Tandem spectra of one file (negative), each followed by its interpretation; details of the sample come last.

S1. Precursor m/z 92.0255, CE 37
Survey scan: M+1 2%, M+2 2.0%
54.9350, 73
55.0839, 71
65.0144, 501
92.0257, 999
Composition C4H2N3-; not identified further. Possibly formed in the source. Estimated probability 0.97. Retention time: 38.1 min.

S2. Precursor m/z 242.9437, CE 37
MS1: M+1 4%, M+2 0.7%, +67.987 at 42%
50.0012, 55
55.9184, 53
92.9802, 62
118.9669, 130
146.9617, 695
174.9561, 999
Unassigned. Retention time: 38.2 min.

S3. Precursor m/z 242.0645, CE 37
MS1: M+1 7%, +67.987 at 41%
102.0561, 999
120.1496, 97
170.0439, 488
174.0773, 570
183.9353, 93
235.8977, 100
C8H13NNaO6-; most likely C7H13NO4 as [M-H+HCOONa]-. No structure assigned. Likely class: Carboxylic acids and derivatives. Another ion of the same compound would help confirm this. Estimated probability 0.92. Retention time: 38.3 min.

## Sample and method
Species: Mus musculus
Mass spectrometer: Thermo Q Exactive Plus Orbitrap
Study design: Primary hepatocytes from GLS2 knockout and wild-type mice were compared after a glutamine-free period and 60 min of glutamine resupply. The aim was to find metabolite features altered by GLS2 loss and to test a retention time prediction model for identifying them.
Genotype: GLS2 knockout
Time: 60 min after glutamine
Material: primary hepatocytes
Treatment: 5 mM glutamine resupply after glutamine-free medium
Sample: chromatography: Other; HILICpak VT50 2D column (150 mm x 2.0 mm, 5 µm particle size, Shodex, Japan)
Data set: GLS2KO vs WT mouse hepatocytes
